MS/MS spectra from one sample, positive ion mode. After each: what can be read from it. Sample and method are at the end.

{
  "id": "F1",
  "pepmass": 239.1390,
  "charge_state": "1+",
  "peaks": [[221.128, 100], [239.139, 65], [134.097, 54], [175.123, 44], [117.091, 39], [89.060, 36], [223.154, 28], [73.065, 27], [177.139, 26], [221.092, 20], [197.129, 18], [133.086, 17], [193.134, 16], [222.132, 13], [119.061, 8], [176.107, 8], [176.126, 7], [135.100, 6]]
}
The ion is C12H19N2O3+. Estimated probability 0.99. Observed at 136 s.
Annotated peaks: 73.065 C4H9O+; 117.091 C6H13O2+; 119.061 C7H7N2+; 134.097 C9H12N+; 175.123 C11H15N2+ (CH2O2 + H2O lost); 176.107 C11H14NO+ (CH5NO2 lost); 177.139 C11H17N2+ (CH2O3 lost); 193.134 C11H17N2O+ (CH2O2 lost); 197.129 C10H17N2O2+ (C2H2O lost); 221.128 C12H17N2O2+ (H2O lost); 239.139 C12H19N2O3+ (precursor)

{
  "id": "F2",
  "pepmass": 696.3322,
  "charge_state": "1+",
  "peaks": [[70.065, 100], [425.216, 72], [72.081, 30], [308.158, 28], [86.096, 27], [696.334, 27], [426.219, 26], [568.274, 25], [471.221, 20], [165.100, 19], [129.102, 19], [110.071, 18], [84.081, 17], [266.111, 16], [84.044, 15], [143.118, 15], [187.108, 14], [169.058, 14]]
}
Ion C32H47N7NaO9+, likely [M+Na]+ of C32H47N7O9; structure open. Estimated probability 0.96. Observed at 139 s.
Possible structures for C32H47N7O9 [M+Na]+ (probability): CC(N)C(=O)NC(C(=O)N1CCCC1C(=O)NC(Cc1ccc(O)cc1)C(=O)N1CCCC1C(=O)NC(CCC(N)=O)C(=O)O)C(C)C: 12%; CCC(C)C(NC(=O)CN)C(=O)N1CCCC1C(=O)NC(Cc1ccc(O)cc1)C(=O)N1CCCC1C(=O)NC(CCC(N)=O)C(=O)O (in silico): 3%; other: 85%
Annotated peaks: 70.065 C4H8N+; 72.081 C4H10N+; 84.044 C4H6NO+; 84.081 C5H10N+; 86.096 C5H12N+; 110.071 C5H8N3+; 129.102 C6H13N2O+; 143.118 C7H15N2O+; 165.100 C7H14N2NaO+; 169.058 C5H10N2NaO3+; 187.108 C8H15N2O3+; 266.111 C10H17N3NaO4+; 696.334 C32H47N7NaO9+ (precursor)

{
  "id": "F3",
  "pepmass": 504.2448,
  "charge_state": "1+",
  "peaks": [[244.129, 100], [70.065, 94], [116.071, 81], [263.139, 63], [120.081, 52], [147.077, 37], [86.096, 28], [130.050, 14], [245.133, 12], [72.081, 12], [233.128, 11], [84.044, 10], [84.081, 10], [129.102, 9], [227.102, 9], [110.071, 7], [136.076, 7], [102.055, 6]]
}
The ion is C24H34N5O7+. Estimated probability 1.00. Observed at 139 s.
Annotated peaks: 70.065 C4H8N+; 72.081 C4H10N+; 84.044 C4H6NO+; 84.081 C5H10N+; 86.096 C5H12N+; 102.055 C4H8NO2+; 110.071 C5H8N3+; 116.071 C5H10NO2+; 120.081 C8H10N+; 129.102 C6H13N2O+; 130.050 C5H8NO3+; 136.076 C8H10NO+; 147.077 C5H11N2O3+; 227.102 C10H15N2O4+; 233.128 C13H17N2O2+; 244.129 C10H18N3O4+; 263.139 C14H19N2O3+

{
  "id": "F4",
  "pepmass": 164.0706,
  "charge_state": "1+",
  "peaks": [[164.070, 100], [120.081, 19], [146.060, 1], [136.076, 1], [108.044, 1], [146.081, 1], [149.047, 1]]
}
Ion C9H10NO2+, likely [M+H]+ of C9H9NO2; structure open. Estimated probability 0.90. Observed at 136 s.
Annotated peaks: 108.044 C6H6NO+ (C3H4O lost); 120.081 C8H10N+ (CO2 lost); 136.076 C8H10NO+ (CO lost); 146.060 C9H8NO+ (H2O lost); 164.070 C9H10NO2+ (precursor)

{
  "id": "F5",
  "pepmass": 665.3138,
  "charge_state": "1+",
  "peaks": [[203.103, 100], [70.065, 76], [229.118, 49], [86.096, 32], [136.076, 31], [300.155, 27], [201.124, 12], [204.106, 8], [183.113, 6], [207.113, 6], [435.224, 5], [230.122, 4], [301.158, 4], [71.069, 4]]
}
Ion C30H45N6O11+, likely [M+H]+ of C30H44N6O11; structure open. Estimated probability 0.99. Observed at 137 s.
Possible structures for C30H44N6O11 [M+H]+ (probability): CC(C)CC(N)C(=O)NC(CC(=O)O)C(=O)NC(C)C(=O)NC(Cc1ccc(O)cc1)C(=O)N1CCCC1C(=O)NC(CO)C(=O)O (in silico): 14%; other: 86%
Annotated peaks: 70.065 C4H8N+; 86.096 C5H12N+; 136.076 C8H10NO+; 183.113 C9H15N2O2+; 201.124 C9H17N2O3+; 203.103 C8H15N2O4+; 207.113 C11H15N2O2+; 229.118 C10H17N2O4+; 300.155 C13H22N3O5+

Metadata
Organisms in the study include: Bacteroides vulgatus ATCC 8482, Bacteroides uniformis, Bacteroides salanitronis DSM 18170, Bacteroides massiliensis
Instrument: Q Exactive
Preparation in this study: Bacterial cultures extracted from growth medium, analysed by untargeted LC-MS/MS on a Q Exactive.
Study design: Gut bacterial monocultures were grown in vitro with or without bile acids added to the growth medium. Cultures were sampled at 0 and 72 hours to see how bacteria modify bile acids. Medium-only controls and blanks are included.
Treatment: bile acids added
Time: 72 h
Strain: Lactobacillus johnsonii
Material: bacterial culture
Title: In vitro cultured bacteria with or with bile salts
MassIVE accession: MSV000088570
